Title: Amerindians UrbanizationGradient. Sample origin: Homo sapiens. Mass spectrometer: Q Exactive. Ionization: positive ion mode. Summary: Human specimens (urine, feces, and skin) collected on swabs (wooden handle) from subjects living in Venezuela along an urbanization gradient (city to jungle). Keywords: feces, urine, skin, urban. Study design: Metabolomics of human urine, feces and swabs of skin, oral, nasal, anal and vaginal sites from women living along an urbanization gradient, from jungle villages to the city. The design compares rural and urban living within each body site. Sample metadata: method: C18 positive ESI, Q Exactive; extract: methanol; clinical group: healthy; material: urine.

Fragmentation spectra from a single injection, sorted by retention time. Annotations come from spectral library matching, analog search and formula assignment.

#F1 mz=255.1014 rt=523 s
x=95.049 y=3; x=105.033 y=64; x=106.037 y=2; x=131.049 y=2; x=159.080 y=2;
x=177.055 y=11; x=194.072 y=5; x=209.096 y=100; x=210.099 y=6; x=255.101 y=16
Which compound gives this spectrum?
C16H14O3, seen as [M+H]+. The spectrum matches Ketoprofen, CC(C(=O)O)c1cccc(C(=O)c2ccccc2)c1 (MSI level 2). Stereochemistry is not determined. Class: Benzenoids > Benzene and substituted derivatives.

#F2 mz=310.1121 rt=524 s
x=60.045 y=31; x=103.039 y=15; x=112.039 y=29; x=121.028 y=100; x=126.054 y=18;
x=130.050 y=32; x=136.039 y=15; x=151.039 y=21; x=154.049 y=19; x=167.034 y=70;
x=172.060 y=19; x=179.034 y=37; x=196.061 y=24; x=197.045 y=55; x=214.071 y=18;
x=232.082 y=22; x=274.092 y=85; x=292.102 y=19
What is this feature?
[M+H]+, C11H19NO9, CC(O)=NC1C(O)CC(O)(C(=O)O)OC1C(O)C(O)CO, N-acetylneuraminate [level 2] Could also be Aceneuramic acid (CC(=O)NC(C(O)CC(=O)C(=O)O)C(O)C(O)C(O)CO).

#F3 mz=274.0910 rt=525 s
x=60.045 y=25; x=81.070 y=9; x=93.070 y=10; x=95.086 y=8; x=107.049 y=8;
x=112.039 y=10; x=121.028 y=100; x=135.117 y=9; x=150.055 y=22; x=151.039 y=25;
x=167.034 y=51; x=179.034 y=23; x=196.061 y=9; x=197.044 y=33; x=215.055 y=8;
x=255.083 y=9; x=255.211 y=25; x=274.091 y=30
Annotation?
Ion formula C11H16NO7+; adduct and structure open. (p = 0.92)

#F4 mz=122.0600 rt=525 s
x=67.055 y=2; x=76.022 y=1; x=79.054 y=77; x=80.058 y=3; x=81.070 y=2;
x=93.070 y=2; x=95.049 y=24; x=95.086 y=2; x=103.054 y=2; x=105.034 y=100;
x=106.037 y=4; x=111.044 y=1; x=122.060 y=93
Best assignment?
Fragment formulas: 105.034 C7H5O+, 95.049 C6H7O+, 79.054 C6H7+. Ion formula C7H8NO+; adduct and structure open. Class: Benzene and substituted derivatives. (p = 1.00)

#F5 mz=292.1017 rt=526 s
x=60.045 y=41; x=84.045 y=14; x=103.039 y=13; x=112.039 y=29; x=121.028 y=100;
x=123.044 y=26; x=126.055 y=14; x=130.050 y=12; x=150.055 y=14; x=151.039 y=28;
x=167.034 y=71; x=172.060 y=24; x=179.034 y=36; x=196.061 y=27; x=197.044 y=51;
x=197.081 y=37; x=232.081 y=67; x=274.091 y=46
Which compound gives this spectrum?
Ion formula C11H18NO8+; adduct and structure open. (p = 0.99)

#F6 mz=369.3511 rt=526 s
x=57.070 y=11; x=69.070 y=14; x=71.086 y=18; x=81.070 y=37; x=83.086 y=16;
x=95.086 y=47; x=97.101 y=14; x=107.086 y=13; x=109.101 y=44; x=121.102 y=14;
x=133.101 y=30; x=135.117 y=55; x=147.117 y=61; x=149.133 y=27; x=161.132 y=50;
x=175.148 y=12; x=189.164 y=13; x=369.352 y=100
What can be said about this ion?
Peaks explained: 161.132 C12H17+, 147.117 C11H15+, 135.117 C10H15+, 109.101 C8H13+, 95.086 C7H11+, 81.070 C6H9+. Ion formula C27H45+; adduct and structure open. Class: Steroids and steroid derivatives. (p = 1.00)

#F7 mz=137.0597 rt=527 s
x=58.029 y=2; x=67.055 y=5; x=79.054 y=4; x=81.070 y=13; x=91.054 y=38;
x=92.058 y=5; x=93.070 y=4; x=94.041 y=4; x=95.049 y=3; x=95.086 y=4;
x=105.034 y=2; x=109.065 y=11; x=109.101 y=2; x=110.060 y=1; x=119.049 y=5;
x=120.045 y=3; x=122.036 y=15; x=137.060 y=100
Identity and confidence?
Ion formula C8H9O2+; adduct and structure open. Possibly formed in the source. (p = 1.00)

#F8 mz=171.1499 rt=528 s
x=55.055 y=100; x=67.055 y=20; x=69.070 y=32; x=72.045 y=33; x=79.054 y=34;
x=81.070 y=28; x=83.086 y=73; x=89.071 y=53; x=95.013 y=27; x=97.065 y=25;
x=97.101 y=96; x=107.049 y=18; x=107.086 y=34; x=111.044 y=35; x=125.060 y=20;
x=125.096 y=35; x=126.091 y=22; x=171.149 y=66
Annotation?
Fragment formulas: 125.096 C8H13O+, 107.086 C8H11+, 97.101 C7H13+, 89.071 C3H9N2O+, 83.086 C6H11+, 55.055 C4H7+. Ion formula C9H19N2O+; adduct and structure open. (p = 0.99)

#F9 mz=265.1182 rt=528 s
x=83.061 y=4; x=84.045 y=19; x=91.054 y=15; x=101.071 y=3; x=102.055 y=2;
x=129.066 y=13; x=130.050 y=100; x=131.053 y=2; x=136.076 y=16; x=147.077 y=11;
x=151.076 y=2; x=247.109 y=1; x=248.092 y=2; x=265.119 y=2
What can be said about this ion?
Putatively Phenylacetylglutamine (C13H16N2O4, [M+H]+): O=C(Cc1ccccc1)NC(CCC(N)=O)C(=O)O. (Organic acids and derivatives > Carboxylic acids and derivatives)

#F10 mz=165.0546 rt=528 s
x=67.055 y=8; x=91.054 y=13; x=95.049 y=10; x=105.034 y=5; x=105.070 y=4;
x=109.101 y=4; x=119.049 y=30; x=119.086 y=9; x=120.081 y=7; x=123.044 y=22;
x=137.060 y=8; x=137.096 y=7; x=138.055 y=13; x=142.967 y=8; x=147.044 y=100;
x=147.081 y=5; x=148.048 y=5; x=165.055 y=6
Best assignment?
Peaks explained: 147.044 C9H7O2+, 123.044 C7H7O2+, 119.049 C8H7O+, 91.054 C7H7+. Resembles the [M+H-H2O]+ spectrum of 3,4-dihydroxyphenylglycol (OCC(O)c1ccc(O)c(O)c1, m/z 153.0546); the precursor differs by +C. That gives C9H9O3+. The scaffold is a hypothesis.

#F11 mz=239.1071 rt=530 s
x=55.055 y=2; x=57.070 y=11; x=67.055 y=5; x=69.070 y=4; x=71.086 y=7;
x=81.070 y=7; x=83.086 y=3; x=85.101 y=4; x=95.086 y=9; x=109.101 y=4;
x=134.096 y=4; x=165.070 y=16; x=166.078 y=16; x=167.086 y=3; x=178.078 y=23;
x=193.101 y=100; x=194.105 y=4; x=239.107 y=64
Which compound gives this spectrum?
Fragments: 193.101 C15H13+, 165.070 C13H9+, 57.070 C4H9+. Ion C16H15O2+, likely [M+H]+ of C16H14O2; structure open. (p = 0.75).
Possible structures (probability): Cicloprofen, CC(C(=O)O)c1ccc2c(c1)Cc1ccccc1-2 as [M+H]+, p=13%; 2-[4-[hydroxy(phenyl)methyl]phenyl]propanoic acid, CC(C(=O)O)c1ccc(C(O)c2ccccc2)cc1 as [M+H-H2O]+, p=5%; none of these, p=82%

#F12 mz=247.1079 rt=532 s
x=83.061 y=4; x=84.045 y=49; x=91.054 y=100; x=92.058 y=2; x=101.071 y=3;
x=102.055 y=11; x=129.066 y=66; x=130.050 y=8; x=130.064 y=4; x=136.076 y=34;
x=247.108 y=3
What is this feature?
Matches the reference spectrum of Antineoplaston A10. Formula C13H14N2O3, ion [M+H]+, structure O=C1CCC(NC(=O)Cc2ccccc2)C(=O)N1.

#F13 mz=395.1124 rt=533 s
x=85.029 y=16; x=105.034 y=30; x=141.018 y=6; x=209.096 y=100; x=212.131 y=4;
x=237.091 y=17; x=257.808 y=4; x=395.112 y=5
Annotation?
Ion formula C22H19O7+; adduct and structure open. (p = 0.92)

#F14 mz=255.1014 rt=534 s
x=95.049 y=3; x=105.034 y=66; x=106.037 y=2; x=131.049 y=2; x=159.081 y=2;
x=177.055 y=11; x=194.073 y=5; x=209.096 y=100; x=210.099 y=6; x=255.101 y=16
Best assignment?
Level 2: Ketoprofen | C16H14O3 | [M+H]+ | CC(C(=O)O)c1cccc(C(=O)c2ccccc2)c1

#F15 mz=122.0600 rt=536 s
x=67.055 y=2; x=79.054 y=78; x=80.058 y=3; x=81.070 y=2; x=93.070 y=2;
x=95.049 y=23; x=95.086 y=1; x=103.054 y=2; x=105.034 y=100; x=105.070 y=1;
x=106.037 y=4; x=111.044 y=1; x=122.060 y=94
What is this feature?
Fragment formulas: 105.034 C7H5O+, 95.049 C6H7O+, 79.054 C6H7+. Ion formula C7H8NO+; adduct and structure open. Class: Benzene and substituted derivatives. (p = 1.00)

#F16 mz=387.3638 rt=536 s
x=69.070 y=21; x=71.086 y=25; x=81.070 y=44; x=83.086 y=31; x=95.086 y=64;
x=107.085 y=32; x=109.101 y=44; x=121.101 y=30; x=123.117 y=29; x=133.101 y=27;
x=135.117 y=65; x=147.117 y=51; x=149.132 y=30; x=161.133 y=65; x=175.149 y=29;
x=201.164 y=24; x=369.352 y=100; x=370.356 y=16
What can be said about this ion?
Assigned ions: 369.352 C27H45+, 161.133 C12H17+, 147.117 C11H15+, 135.117 C10H15+, 95.086 C7H11+, 81.070 C6H9+. Ion C27H47O+, likely [M+H]+ of C27H46O; structure open. Class: Steroids and steroid derivatives. (p = 0.96).
Possible structures for C27H46O [M+H]+ (probability): Cholestan-3-One, CC(C)CCCC(C)C1CCC2C3CCC4CC(=O)CCC4(C)C3CCC12C, p=15%; CC(C)CCCC(C)C1CCC2C3CCC4CC(O)CCC45CC35CCC12C, p=5%; none of these, p=80%

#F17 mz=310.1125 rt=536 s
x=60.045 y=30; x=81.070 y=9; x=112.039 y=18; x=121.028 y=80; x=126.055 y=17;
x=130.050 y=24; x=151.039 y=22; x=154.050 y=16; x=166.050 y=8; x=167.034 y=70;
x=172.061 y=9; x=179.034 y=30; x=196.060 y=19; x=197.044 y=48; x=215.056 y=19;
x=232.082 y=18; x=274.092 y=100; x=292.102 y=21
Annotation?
The precursor loses H4O2 (two waters) to 274.092. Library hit: N-acetylneuraminate; C11H19NO9; [M+H]+; CC(O)=NC1C(O)CC(O)(C(=O)O)OC1C(O)C(O)CO. The spectrum does not separate it from Aceneuramic acid (CC(=O)NC(C(O)CC(=O)C(=O)O)C(O)C(O)C(O)CO).

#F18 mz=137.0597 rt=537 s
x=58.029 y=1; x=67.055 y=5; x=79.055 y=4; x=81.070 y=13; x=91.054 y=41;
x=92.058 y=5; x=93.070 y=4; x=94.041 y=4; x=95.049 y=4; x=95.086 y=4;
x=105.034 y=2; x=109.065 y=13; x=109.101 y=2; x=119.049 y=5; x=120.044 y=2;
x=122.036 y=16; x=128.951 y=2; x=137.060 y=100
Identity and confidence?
Fragments: 91.054 C7H7+, 81.070 C6H9+. Ion formula C8H9O2+; adduct and structure open. (p = 1.00)

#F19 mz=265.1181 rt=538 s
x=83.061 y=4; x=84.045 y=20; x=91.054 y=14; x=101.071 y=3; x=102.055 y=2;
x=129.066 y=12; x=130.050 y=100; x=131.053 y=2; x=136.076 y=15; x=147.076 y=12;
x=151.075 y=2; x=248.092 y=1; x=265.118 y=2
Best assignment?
Level 2: Phenylacetylglutamine | C13H16N2O4 | [M+H]+ | NC(=O)CCC(NC(=O)Cc1ccccc1)C(=O)O

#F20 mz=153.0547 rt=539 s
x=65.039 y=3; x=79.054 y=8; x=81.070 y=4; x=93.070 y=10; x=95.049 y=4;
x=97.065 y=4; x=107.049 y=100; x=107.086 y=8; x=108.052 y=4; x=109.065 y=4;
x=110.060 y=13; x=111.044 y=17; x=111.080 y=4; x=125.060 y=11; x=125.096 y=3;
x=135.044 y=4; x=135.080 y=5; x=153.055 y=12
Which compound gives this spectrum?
Ion formula C8H9O3+; adduct and structure open. (p = 1.00)

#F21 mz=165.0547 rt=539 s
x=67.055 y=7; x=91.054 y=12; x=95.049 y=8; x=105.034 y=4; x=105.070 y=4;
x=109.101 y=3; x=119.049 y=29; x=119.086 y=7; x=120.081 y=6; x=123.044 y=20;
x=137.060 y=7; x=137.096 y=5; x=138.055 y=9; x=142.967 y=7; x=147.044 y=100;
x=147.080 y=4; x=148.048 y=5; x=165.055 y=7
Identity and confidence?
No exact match. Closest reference: 3,4-dihydroxyphenylglycol, OCC(O)c1ccc(O)c(O)c1 ([M+H-H2O]+ 153.0546), shifted by +12.0000 (+C). Ion formula C9H9O3+. Treat the relationship as a lead only.

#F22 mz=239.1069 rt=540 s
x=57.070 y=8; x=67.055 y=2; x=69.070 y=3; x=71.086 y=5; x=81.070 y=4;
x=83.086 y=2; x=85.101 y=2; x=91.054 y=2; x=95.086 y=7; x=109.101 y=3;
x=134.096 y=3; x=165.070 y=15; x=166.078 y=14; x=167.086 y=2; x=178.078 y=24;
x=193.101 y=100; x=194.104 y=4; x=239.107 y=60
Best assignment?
Ion formula C16H15O2+; adduct and structure open. Class: Fluorenes. (p = 1.00)
